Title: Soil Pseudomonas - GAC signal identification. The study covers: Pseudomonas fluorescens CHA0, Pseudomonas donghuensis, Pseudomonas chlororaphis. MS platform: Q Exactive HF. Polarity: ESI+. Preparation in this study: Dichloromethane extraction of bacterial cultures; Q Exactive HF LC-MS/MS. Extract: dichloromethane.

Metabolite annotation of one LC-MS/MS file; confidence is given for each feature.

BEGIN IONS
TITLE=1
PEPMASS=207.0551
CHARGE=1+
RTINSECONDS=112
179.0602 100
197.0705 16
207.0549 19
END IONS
phenazine-1-carboxylic acid, O=C(O)c1cccc2nc3ccccc3nc12; C13H8N2O2, [M+H-H2O]+. No standard was run.
Peak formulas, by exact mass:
- 179.0602 = C12H7N2+ (CO lost)
- 207.0549 = precursor
Possible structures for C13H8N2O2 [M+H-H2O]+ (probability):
- phenazine-1-carboxylic acid, O=C(O)c1cccc2nc3ccccc3nc12 (96%)
- none of these (4%)

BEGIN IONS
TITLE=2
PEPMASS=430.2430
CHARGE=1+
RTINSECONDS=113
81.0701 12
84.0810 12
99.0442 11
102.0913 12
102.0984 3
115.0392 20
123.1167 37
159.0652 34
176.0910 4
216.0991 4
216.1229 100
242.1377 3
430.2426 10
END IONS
Ion C21H36NO8+, likely [M+H]+ of C21H35NO8; structure open. Likely class: Carboxylic acids and derivatives.
Peak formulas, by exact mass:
- 81.0701 = C6H9+
- 84.0810 = C5H10N+
- 99.0442 = C5H7O2+
- 102.0913 = C5H12NO+
- 115.0392 = C5H7O3+
- 123.1167 = C9H15+
- 159.0652 = C7H11O4+
- 176.0910 = C7H14NO4+
- 216.1229 = C10H18NO4+
- 430.2426 = precursor
Possible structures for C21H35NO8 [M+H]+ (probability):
- COC(=O)CCC(=O)OCCN1C(C)(C)CC(OC(=O)CCC(=O)OC)CC1(C)C (61%)
- none of these (39%)

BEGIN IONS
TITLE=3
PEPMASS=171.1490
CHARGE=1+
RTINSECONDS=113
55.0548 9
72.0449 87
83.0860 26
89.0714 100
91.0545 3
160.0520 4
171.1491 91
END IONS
Ion C9H19N2O+, likely [M+H]+ of C9H18N2O; structure open.
Peak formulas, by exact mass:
- 55.0548 = C4H7+
- 72.0449 = C3H6NO+ (C6H13N lost)
- 83.0860 = C6H11+ (C3H8N2O lost)
- 89.0714 = C3H9N2O+ (C6H10 lost)
- 171.1491 = precursor
Possible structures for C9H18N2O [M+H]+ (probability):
- 3-Cyclohexyl-1,1-dimethylurea, CN(C)C(=O)NC1CCCCC1 (28%)
- none of these (72%)

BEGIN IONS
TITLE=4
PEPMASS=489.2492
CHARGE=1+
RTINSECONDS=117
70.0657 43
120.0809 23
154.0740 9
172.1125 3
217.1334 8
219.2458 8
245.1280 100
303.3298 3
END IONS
Ion formula C28H33N4O4+; adduct and structure open. Likely class: Carboxylic acids and derivatives.
Peak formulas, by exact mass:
- 70.0657 = C4H8N+
- 120.0809 = C8H10N+
- 217.1334 = C13H17N2O+
- 245.1280 = C14H17N2O2+

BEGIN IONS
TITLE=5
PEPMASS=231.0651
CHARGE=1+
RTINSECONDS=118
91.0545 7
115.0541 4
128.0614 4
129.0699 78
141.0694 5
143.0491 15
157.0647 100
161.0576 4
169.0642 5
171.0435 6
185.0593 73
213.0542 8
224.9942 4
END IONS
Ion formula C13H11O4+; adduct and structure open.
Peak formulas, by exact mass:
- 91.0545 = C7H7+
- 129.0699 = C10H9+
- 141.0694 = C11H9+ (C2H2O4 lost)
- 143.0491 = C10H7O+ (C3H4O3 lost)
- 157.0647 = C11H9O+ (C2H2O3 lost)
- 169.0642 = C12H9O+ (CH2O3 lost)
- 171.0435 = C11H7O2+ (C2H4O2 lost)
- 185.0593 = C12H9O2+ (CH2O2 lost)
- 213.0542 = C13H9O3+ (H2O lost)
Possible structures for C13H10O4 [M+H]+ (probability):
- O=C1CCC2(O1)C(=O)c1ccccc1C1OC12 (10%)
- none of these (90%)

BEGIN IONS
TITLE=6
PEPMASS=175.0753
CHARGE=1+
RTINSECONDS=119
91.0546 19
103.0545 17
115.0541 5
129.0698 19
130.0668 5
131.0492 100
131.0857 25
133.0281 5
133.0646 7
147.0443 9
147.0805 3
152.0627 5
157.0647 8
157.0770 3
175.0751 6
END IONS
Ion formula C11H11O2+; adduct and structure open.
Peak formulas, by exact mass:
- 91.0546 = C7H7+ (C4H4O2 lost)
- 103.0545 = C8H7+ (C3H4O2 lost)
- 115.0541 = C9H7+ (C2H4O2 lost)
- 129.0698 = C10H9+ (CH2O2 lost)
- 131.0492 = C9H7O+ (C2H4O lost)
- 131.0857 = C10H11+ (CO2 lost)
- 133.0281 = C8H5O2+ (C3H6 lost)
- 133.0646 = C9H9O+ (C2H2O lost)
- 147.0443 = C9H7O2+ (C2H4 lost)
- 157.0647 = C11H9O+ (H2O lost)
- 175.0751 = precursor

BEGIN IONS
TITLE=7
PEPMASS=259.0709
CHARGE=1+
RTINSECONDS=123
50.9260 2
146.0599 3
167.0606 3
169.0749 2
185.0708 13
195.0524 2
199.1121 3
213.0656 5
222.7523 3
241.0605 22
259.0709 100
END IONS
Ion C13H11N2O4+, likely [M+H]+ of C13H10N2O4; structure open.
Peak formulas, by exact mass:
- 146.0599 = C9H8NO+
- 167.0606 = C11H7N2+ (C2H4O4 lost)
- 185.0708 = C11H9N2O+ (C2H2O3 lost)
- 213.0656 = C12H9N2O2+ (CH2O2 lost)
- 241.0605 = C13H9N2O3+ (H2O lost)
- 259.0709 = precursor
Possible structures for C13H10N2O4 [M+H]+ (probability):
- O=C(O)c1cc2c([nH]c3ccccc32)c(C(O)O)n1 (in silico) (10%)
- O=C(O)C(O)c1nccc2c1[nH]c1c(O)cccc12 (in silico) (4%)
- none of these (86%)

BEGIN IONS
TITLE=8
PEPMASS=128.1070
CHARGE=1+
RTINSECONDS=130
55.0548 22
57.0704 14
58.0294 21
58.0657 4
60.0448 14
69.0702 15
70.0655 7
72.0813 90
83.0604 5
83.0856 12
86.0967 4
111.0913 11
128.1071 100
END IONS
Ion formula C7H14NO+; adduct and structure open.
Peak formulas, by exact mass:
- 55.0548 = C4H7+ (C3H7NO lost)
- 57.0704 = C4H9+ (C3H5NO lost)
- 58.0294 = C2H4NO+ (C5H10 lost)
- 58.0657 = C3H8N+ (C4H6O lost)
- 60.0448 = C2H6NO+ (C5H8 lost)
- 69.0702 = C5H9+ (C2H5NO lost)
- 70.0655 = C4H8N+ (C3H6O lost)
- 72.0813 = C4H10N+ (C3H4O lost)
- 83.0856 = C6H11+ (CH3NO lost)
- 86.0967 = C5H12N+ (C2H2O lost)
- 128.1071 = precursor

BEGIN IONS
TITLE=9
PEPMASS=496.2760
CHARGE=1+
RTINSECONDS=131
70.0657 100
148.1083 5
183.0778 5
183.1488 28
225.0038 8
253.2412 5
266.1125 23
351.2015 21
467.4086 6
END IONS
Ion C23H38N5O7+, likely [M+H]+ of C23H37N5O7; structure open. Likely class: Polypeptides.
Peak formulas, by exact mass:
- 70.0657 = C4H8N+
- 148.1083 = C5H14N3O2+
- 183.1488 = C10H19N2O+
- 225.0038 = C9H5O7+
Possible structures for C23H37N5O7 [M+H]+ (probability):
- CCC(C)C(NC(=O)C1CCCN1C(=O)CNC(=O)C1CCC(=O)N1)C(=O)NC(C(=O)O)C(C)C (in silico) (8%)
- CC(C)CC(NC(=O)C1CCCN1C(=O)CNC(=O)C1CCC(=O)N1)C(=O)NC(C(=O)O)C(C)C (in silico) (6%)
- none of these (86%)

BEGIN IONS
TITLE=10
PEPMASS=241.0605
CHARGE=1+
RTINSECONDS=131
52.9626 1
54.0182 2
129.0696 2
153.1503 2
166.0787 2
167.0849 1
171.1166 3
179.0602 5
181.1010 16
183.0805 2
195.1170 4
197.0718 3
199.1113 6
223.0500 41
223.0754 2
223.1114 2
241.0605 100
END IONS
Ion C13H9N2O3+, likely [M+H]+ of C13H8N2O3; structure open. Likely class: Diazanaphthalenes.
Peak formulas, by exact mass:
- 129.0696 = C10H9+
- 179.0602 = C12H7N2+ (CH2O3 lost)
- 197.0718 = C12H9N2O+ (CO2 lost)
- 223.0500 = C13H7N2O2+ (H2O lost)
- 241.0605 = precursor
Possible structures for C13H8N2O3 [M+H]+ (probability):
- 2-Hydroxyphenanzine-1-Carboxylic acid, O=C(O)c1c2[nH]c3ccccc3nc-2ccc1=O (9%)
- 6-hydroxyphenazine-1-carboxylic acid, O=C(O)c1cccc2nc3c(O)cccc3nc12 (9%)
- 1,4-DPCA, O=C(O)c1c[nH]c2c(ccc3cccnc32)c1=O (7%)
- none of these (75%)

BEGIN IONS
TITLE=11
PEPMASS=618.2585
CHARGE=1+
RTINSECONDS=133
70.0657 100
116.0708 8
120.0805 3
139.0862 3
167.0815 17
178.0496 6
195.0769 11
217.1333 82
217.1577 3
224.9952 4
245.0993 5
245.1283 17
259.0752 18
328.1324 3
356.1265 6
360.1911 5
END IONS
Ion C29H40N5O8S+, likely [M+H]+ of C29H39N5O8S; structure open. Likely class: Polypeptides.
Peak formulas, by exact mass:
- 70.0657 = C4H8N+
- 116.0708 = C5H10NO2+
- 167.0815 = C8H11N2O2+
- 178.0496 = C9H8NO3+
- 195.0769 = C9H11N2O3+
- 217.1333 = C13H17N2O+
- 245.0993 = C15H17OS+
- 245.1283 = C14H17N2O2+
Possible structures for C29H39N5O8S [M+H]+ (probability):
- CS(=O)CCC(NC(=O)C1CCC(=O)N1)C(=O)N1CCCC1C(=O)NC(Cc1ccccc1)C(=O)N1CCCC1C(=O)O (in silico) (15%)
- none of these (85%)

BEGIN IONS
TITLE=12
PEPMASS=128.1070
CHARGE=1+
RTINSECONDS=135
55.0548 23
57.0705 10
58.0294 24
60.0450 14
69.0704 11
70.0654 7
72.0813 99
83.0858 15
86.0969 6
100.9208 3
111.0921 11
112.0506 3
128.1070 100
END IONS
Ion formula C7H14NO+; adduct and structure open.
Peak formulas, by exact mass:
- 55.0548 = C4H7+ (C3H7NO lost)
- 57.0705 = C4H9+ (C3H5NO lost)
- 58.0294 = C2H4NO+ (C5H10 lost)
- 60.0450 = C2H6NO+ (C5H8 lost)
- 69.0704 = C5H9+ (C2H5NO lost)
- 70.0654 = C4H8N+ (C3H6O lost)
- 72.0813 = C4H10N+ (C3H4O lost)
- 83.0858 = C6H11+ (CH3NO lost)
- 86.0969 = C5H12N+ (C2H2O lost)
- 128.1070 = precursor

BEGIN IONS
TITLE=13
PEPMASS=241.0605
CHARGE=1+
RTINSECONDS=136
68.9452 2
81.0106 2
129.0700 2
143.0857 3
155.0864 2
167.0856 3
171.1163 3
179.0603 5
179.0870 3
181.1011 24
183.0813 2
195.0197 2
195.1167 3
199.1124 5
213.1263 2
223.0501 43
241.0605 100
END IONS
Ion C13H9N2O3+, likely [M+H]+ of C13H8N2O3; structure open. Likely class: Diazanaphthalenes.
Peak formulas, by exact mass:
- 129.0700 = C10H9+
- 179.0603 = C12H7N2+ (CH2O3 lost)
- 223.0501 = C13H7N2O2+ (H2O lost)
- 241.0605 = precursor
Possible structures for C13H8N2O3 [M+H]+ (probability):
- 2-Hydroxyphenanzine-1-Carboxylic acid, O=C(O)c1c2[nH]c3ccccc3nc-2ccc1=O (9%)
- 6-hydroxyphenazine-1-carboxylic acid, O=C(O)c1cccc2nc3c(O)cccc3nc12 (9%)
- 1,4-DPCA, O=C(O)c1c[nH]c2c(ccc3cccnc32)c1=O (7%)
- none of these (75%)

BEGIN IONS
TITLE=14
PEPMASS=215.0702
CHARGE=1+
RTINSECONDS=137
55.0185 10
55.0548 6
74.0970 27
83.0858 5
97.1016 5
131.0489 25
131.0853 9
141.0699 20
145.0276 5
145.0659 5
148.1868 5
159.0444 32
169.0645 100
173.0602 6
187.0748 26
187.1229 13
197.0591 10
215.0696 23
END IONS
Ion formula C13H11O3+; adduct and structure open.
Peak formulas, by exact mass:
- 55.0185 = C3H3O+
- 131.0489 = C9H7O+ (C4H4O2 lost)
- 131.0853 = C10H11+ (C3O3 lost)
- 141.0699 = C11H9+ (C2H2O3 lost)
- 145.0276 = C9H5O2+ (C4H6O lost)
- 145.0659 = C10H9O+ (C3H2O2 lost)
- 159.0444 = C10H7O2+ (C3H4O lost)
- 169.0645 = C12H9O+ (CH2O2 lost)
- 173.0602 = C11H9O2+ (C2H2O lost)
- 187.0748 = C12H11O2+ (CO lost)
- 197.0591 = C13H9O2+ (H2O lost)
- 215.0696 = precursor

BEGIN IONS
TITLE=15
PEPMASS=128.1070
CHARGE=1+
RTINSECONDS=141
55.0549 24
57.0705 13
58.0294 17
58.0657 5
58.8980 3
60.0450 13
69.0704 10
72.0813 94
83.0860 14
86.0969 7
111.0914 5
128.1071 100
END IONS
Ion formula C7H14NO+; adduct and structure open.
Peak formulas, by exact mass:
- 55.0549 = C4H7+ (C3H7NO lost)
- 57.0705 = C4H9+ (C3H5NO lost)
- 58.0294 = C2H4NO+ (C5H10 lost)
- 58.0657 = C3H8N+ (C4H6O lost)
- 60.0450 = C2H6NO+ (C5H8 lost)
- 69.0704 = C5H9+ (C2H5NO lost)
- 72.0813 = C4H10N+ (C3H4O lost)
- 83.0860 = C6H11+ (CH3NO lost)
- 86.0969 = C5H12N+ (C2H2O lost)
- 128.1071 = precursor

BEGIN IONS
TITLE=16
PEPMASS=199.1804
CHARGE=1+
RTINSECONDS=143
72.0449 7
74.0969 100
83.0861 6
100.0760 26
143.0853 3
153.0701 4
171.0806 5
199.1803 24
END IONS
Ion C11H23N2O+, likely [M+H]+ of C11H22N2O; structure open. Likely class: Organic carbonic acids and derivatives.
Peak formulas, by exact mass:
- 72.0449 = C3H6NO+
- 74.0969 = C4H12N+
- 83.0861 = C6H11+
- 100.0760 = C5H10NO+ (C6H13N lost)
- 199.1803 = precursor
Possible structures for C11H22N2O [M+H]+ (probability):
- 3-cyclohexyl-1,1-diethylurea, CCN(CC)C(=O)NC1CCCCC1 (20%)
- none of these (80%)

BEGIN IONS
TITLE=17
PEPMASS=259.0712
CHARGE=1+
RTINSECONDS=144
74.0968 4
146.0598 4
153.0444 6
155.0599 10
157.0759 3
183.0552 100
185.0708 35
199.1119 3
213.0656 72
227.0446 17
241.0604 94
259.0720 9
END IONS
Ion formula C13H11N2O4+; adduct and structure open.
Peak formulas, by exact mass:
- 155.0599 = C10H7N2+
- 183.0552 = C11H7N2O+ (C2H4O3 lost)
- 185.0708 = C11H9N2O+ (C2H2O3 lost)
- 213.0656 = C12H9N2O2+ (CH2O2 lost)
- 227.0446 = C12H7N2O3+ (CH4O lost)
- 241.0604 = C13H9N2O3+ (H2O lost)
- 259.0720 = precursor

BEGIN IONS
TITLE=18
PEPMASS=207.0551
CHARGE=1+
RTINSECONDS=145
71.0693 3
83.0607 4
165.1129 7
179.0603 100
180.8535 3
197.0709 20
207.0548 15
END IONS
phenazine-1-carboxylic acid, O=C(O)c1cccc2nc3ccccc3nc12; C13H8N2O2, [M+H-H2O]+. No standard was run.
Peak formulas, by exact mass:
- 179.0603 = C12H7N2+ (CO lost)
- 207.0548 = precursor
Possible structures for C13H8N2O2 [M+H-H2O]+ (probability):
- phenazine-1-carboxylic acid, O=C(O)c1cccc2nc3ccccc3nc12 (96%)
- none of these (4%)

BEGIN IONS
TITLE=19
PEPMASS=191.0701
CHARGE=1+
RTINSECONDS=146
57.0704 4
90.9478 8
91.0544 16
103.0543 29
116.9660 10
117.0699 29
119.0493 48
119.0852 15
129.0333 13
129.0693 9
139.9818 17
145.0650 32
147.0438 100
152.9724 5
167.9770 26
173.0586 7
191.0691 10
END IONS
Ion formula C11H11O3+; adduct and structure open.
Peak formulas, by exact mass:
- 91.0544 = C7H7+
- 103.0543 = C8H7+ (C3H4O3 lost)
- 117.0699 = C9H9+ (C2H2O3 lost)
- 119.0493 = C8H7O+ (C3H4O2 lost)
- 119.0852 = C9H11+ (C2O3 lost)
- 129.0333 = C9H5O+ (C2H6O2 lost)
- 129.0693 = C10H9+ (CH2O3 lost)
- 145.0650 = C10H9O+ (CH2O2 lost)
- 147.0438 = C9H7O2+ (C2H4O lost)
- 191.0691 = precursor

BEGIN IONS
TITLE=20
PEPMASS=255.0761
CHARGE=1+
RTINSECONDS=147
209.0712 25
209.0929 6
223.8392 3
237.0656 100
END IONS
Ion C14H11N2O3+, likely [M+H]+ of C14H10N2O3; structure open.
Peak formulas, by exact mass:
- 209.0712 = C13H9N2O+ (CH2O2 lost)
- 237.0656 = C14H9N2O2+ (H2O lost)
